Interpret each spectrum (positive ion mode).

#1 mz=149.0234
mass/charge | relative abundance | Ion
149.0234 | 100 | C8H5O3+ precursor
121.0284 | 24 | C7H5O2+ loss of CO
121.0393 | 6 | 
93.0335 | 2 | C6H5O+ loss of C2O2
111.0438 | 2 | 
Result: Ion formula C8H5O3+; adduct and structure open. Elutes at 0.3 min. Collision energy 30.

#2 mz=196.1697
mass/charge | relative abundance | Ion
196.1698 | 100 | C12H22NO+ precursor
81.0700 | 1 | C6H9+ loss of C6H13NO
95.0855 | 1 | C7H11+ loss of C5H11NO
84.0444 | 1 | C4H6NO+ loss of C8H16
Result: Ion formula C12H22NO+; adduct and structure open. Elutes at 0.3 min. Collision energy 30.

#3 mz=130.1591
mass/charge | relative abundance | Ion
130.1591 | 100 | C8H20N+ precursor
88.1122 | 59 | C5H14N+ loss of C3H6
74.0966 | 14 | C4H12N+ loss of C4H8
84.0443 | 5 | 
86.0966 | 1 | 
Result: Ion formula C8H20N+; adduct and structure open. Elutes at 0.4 min. Collision energy 30.

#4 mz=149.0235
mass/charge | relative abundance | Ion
149.0235 | 100 | C8H5O3+ precursor
121.0285 | 24 | C7H5O2+ loss of CO
121.0396 | 6 | 
93.0336 | 2 | C6H5O+ loss of C2O2
111.0443 | 1 | 
Result: Ion formula C8H5O3+; adduct and structure open. Elutes at 0.4 min. Collision energy 30.

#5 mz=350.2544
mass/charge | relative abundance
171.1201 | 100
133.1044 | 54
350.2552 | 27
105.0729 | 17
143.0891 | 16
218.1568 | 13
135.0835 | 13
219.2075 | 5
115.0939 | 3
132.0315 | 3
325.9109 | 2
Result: No annotation. Elutes at 0.4 min. Collision energy 30.

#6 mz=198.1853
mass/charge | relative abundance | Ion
198.1855 | 100 | C12H24NO+ precursor
100.0758 | 2 | C5H10NO+ loss of C7H14
114.0914 | 1 | C6H12NO+ loss of C6H12
83.0852 | 1 | C6H11+ loss of C6H13NO
Result: Ion formula C12H24NO+; adduct and structure open. Elutes at 0.4 min. Collision energy 30.

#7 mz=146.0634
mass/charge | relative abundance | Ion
146.0628 | 100 | C6H12NOS+ precursor
101.0423 | 48 | C5H9S+ loss of CH3NO
82.0651 | 42 | C5H8N+ loss of CH4OS
98.0600 | 36 | C5H8NO+ loss of CH4S
87.0265 | 32 | C4H7S+ loss of C2H5NO
87.0443 | 15 | 
129.0372 | 8 | C6H9OS+ loss of NH3
81.0339 | 8 | C5H5O+ loss of CH7NS
75.0266 | 7 | C3H7S+ loss of C3H5NO
86.0602 | 7 | C4H8NO+ loss of C2H4S
70.0653 | 6 | C4H8N+ loss of C2H4OS
118.0650 | 5 | 
85.0877 | 4 | 
102.9952 | 4 | 
104.0701 | 4 | 
103.9451 | 4 | 
Result: Ion formula C6H12NOS+; adduct and structure open. Elutes at 0.4 min. Collision energy 30.

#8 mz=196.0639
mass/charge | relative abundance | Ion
196.0641 | 100 | C6H14NO4S+ precursor
100.0758 | 8 | C5H10NO+ loss of CH4O3S
114.0915 | 3 | C6H12NO+ loss of H2O3S
152.0378 | 1 | C4H10NO3S+ loss of C2H4O
84.0445 | 1 | 
108.0114 | 1 | C2H6NO2S+ loss of C4H8O2
70.0653 | 1 | C4H8N+ loss of C2H6O4S
95.0853 | 1 | 
Result: Level 3: C6H13NO4S | [M+H]+ | MES or isomer | O=S(=O)(O)CCN1CCOCC1. Elutes at 0.4 min. Collision energy 30.

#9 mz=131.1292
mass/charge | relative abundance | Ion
72.0809 | 100 | C4H10N+ (piece *CCCCN)
114.1027 | 30 | C5H12N3+ loss of NH3
131.1291 | 17 | C5H15N4+ precursor
97.0761 | 6 | 
Result: [M+H]+ of C5H14N4: Agmatine, N=C(N)NCCCCN. Elutes at 0.4 min. Collision energy 30.
Structure candidates for C5H14N4 [M+H]+, most likely first: Agmatine, N=C(N)NCCCCN, p=0.93; none of these, p=0.07

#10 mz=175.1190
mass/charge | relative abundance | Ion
175.1191 | 100 | C6H15N4O2+ precursor
70.0653 | 55 | C4H8N+ loss of C2H7N3O2
116.0707 | 51 | C5H10NO2+ (piece *CCCC(N)C(=O)O)
158.0925 | 20 | C6H12N3O2+ loss of NH3
130.0976 | 20 | C5H12N3O+ loss of CH3NO
112.0869 | 6 | C5H10N3+ loss of CH5NO2
91.0544 | 4 | 
119.0492 | 4 | 
72.0809 | 4 | 
157.1083 | 4 | 
147.0443 | 3 | 
119.0855 | 2 | 
130.0652 | 2 | 
115.0866 | 2 | 
114.1027 | 2 | 
133.1007 | 1 | 
Result: C6H14N4O2, seen as [M+H]+. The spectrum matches Arginine, NC(N)=NCCCC(N)C(=O)O (MSI level 2). Elutes at 0.4 min. Collision energy 30.

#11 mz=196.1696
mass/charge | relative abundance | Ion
196.1697 | 100 | C12H22NO+ precursor
100.0757 | 2 | C5H10NO+ loss of C7H12
95.0854 | 1 | C7H11+ loss of C5H11NO
114.0915 | 1 | C6H12NO+ loss of C6H10
81.0698 | 1 | C6H9+ loss of C6H13NO
84.0444 | 1 | C4H6NO+ loss of C8H16
Result: Ion formula C12H22NO+; adduct and structure open. Elutes at 0.4 min. Collision energy 30.

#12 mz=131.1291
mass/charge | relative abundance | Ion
72.0809 | 100 | C4H10N+ (piece *CCCCN)
114.1027 | 31 | C5H12N3+ loss of NH3
131.1292 | 15 | C5H15N4+ precursor
97.0759 | 7 | 
Result: [M+H]+ of C5H14N4: Agmatine, N=C(N)NCCCCN. Likely class: Organonitrogen compounds. Elutes at 0.5 min. Collision energy 30.
Structure candidates for C5H14N4 [M+H]+, most likely first: Agmatine, N=C(N)NCCCCN, p=0.93; none of these, p=0.07

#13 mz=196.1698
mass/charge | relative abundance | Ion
196.1697 | 100 | C12H22NO+ precursor
84.0447 | 1 | C4H6NO+ loss of C8H16
95.0856 | 1 | C7H11+ loss of C5H11NO
81.0700 | 1 | C6H9+ loss of C6H13NO
Result: Ion formula C12H22NO+; adduct and structure open. Elutes at 0.5 min. Collision energy 30.

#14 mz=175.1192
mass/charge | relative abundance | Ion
175.1192 | 100 | C6H15N4O2+ precursor
70.0653 | 57 | C4H8N+ loss of C2H7N3O2
116.0707 | 53 | C5H10NO2+ (piece *CCCC(N)C(=O)O)
130.0975 | 21 | C5H12N3O+ loss of CH3NO
158.0925 | 20 | C6H12N3O2+ loss of NH3
112.0870 | 6 | C5H10N3+ loss of CH5NO2
72.0809 | 3 | 
157.1090 | 3 | 
114.1027 | 2 | 
115.0867 | 2 | 
133.1016 | 1 | 
Result: Neutral formula C6H14N4O2 ([M+H]+); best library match Arginine, SMILES NC(N)=NCCCC(N)C(=O)O. Elutes at 0.5 min. Collision energy 30.

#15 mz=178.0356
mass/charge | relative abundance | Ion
114.0373 | 100 | C5H8NS+ loss of CH4OS
71.9904 | 16 | C2H2NS+ loss of C4H10OS
119.0526 | 15 | C5H11OS+ loss of CHNS
178.0358 | 4 | C6H12NOS2+ precursor
Result: Ion formula C6H12NOS2+; adduct and structure open. May be an in-source fragment. Elutes at 0.5 min. Collision energy 30.

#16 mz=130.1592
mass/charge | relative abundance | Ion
130.1592 | 100 | C8H20N+ precursor
88.1122 | 49 | C5H14N+ loss of C3H6
84.0445 | 15 | 
74.0965 | 13 | C4H12N+ loss of C4H8
84.0808 | 1 | 
Result: Ion formula C8H20N+; adduct and structure open. May be an in-source fragment. Elutes at 0.5 min. Collision energy 30.

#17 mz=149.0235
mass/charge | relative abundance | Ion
149.0235 | 100 | C8H5O3+ precursor
121.0285 | 26 | C7H5O2+ loss of CO
121.0395 | 5 | 
93.0334 | 2 | C6H5O+ loss of C2O2
111.0440 | 1 | 
Result: Ion formula C8H5O3+; adduct and structure open. May be an in-source fragment. Elutes at 0.5 min. Collision energy 30.

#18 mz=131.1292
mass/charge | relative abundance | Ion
72.0809 | 100 | C4H10N+ (piece *CCCCN)
114.1026 | 36 | C5H12N3+ loss of NH3
131.1296 | 17 | C5H15N4+ precursor
97.0763 | 3 | 
Result: [M+H]+ of C5H14N4: Agmatine, N=C(N)NCCCCN. Likely class: Organonitrogen compounds. Elutes at 0.5 min. Collision energy 30.
Structure candidates for C5H14N4 [M+H]+, most likely first: Agmatine, N=C(N)NCCCCN, p=0.93; none of these, p=0.07

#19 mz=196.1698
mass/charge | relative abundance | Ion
196.1698 | 100 | C12H22NO+ precursor
95.0857 | 1 | C7H11+ loss of C5H11NO
84.0446 | 1 | C4H6NO+ loss of C8H16
81.0698 | 1 | C6H9+ loss of C6H13NO
Result: Ion formula C12H22NO+; adduct and structure open. Elutes at 0.5 min. Collision energy 30.

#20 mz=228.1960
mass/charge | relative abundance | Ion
95.0857 | 100 | C7H11+ loss of C6H15NO2
175.1484 | 69 | C13H19+ loss of 2 H2O + NH3
109.1013 | 63 | C8H13+ loss of C5H13NO2
83.0857 | 41 | C6H11+ loss of C7H15NO2
193.1589 | 38 | C13H21O+ loss of H2O + NH3
81.0700 | 36 | C6H9+ loss of C7H17NO2
97.1013 | 29 | C7H13+ loss of C6H13NO2
228.1963 | 20 | C13H26NO2+ precursor
133.1013 | 17 | C10H13+ loss of C3H13NO2
211.1697 | 15 | C13H23O2+ loss of NH3
119.0858 | 14 | C9H11+ loss of C4H15NO2
151.1482 | 13 | C11H19+ loss of C2H7NO2
111.0806 | 11 | C7H11O+ loss of C6H15NO
147.1171 | 10 | C11H15+ loss of C2H11NO2
123.1170 | 10 | C9H15+ loss of C4H11NO2
93.0701 | 10 | C7H9+ loss of C6H17NO2
137.0963 | 9 | 
97.0650 | 9 | C6H9O+ loss of C7H17NO
107.0858 | 7 | C8H11+ loss of C5H15NO2
85.0650 | 7 | C5H9O+ loss of C8H17NO
135.1168 | 6 | C10H15+ loss of C3H11NO2
149.1328 | 6 | C11H17+ loss of C2H9NO2
111.1168 | 6 | C8H15+ loss of C5H11NO2
105.0700 | 5 | C8H9+ loss of C5H17NO2
210.1851 | 4 | C13H24NO+ loss of H2O
121.1014 | 4 | 
91.0545 | 4 | C7H7+ loss of C6H19NO2
165.1640 | 4 | C12H21+ loss of CH5NO2
Result: Ion formula C13H26NO2+; adduct and structure open. Elutes at 0.5 min. Collision energy 30.

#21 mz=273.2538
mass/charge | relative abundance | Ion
228.1964 | 100 | C13H26NO2+ loss of C2H7N
175.1487 | 36 | 
148.0757 | 28 | 
193.1597 | 24 | 
95.0859 | 23 | C7H11+ loss of C8H22N2O2
109.1014 | 18 | C8H13+ loss of C7H20N2O2
81.0700 | 14 | C6H9+ loss of C9H24N2O2
211.1694 | 13 | 
83.0857 | 12 | C6H11+ loss of C9H22N2O2
215.0471 | 8 | 
229.1802 | 8 | 
97.1010 | 7 | C7H13+ loss of C8H20N2O2
120.0811 | 7 | C8H10N+ loss of C7H23NO2
133.1014 | 6 | C10H13+ loss of C5H20N2O2
219.1904 | 6 | 
175.0163 | 5 | 
150.0916 | 3 | 
187.0164 | 3 | 
147.1173 | 3 | 
Result: Ion formula C15H33N2O2+; adduct and structure open. Another ion of the same compound would help confirm this. Elutes at 0.5 min. Collision energy 30.

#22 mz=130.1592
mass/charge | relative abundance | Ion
130.1592 | 100 | C8H20N+ precursor
88.1122 | 56 | C5H14N+ loss of C3H6
84.0446 | 13 | 
74.0965 | 12 | C4H12N+ loss of C4H8
86.0964 | 2 | 
Result: Ion formula C8H20N+; adduct and structure open. Likely class: Organonitrogen compounds. May be an in-source fragment. Elutes at 0.5 min. Collision energy 30.

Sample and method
Organism: Arabidopsis thaliana
MS platform: Thermo Q Exactive HF hybrid Orbitrap
Method: lipidomics, CSH C18, positive mode
Material: plant tissue
Dataset: Arabidopsis Nit1 knockout metabolomics
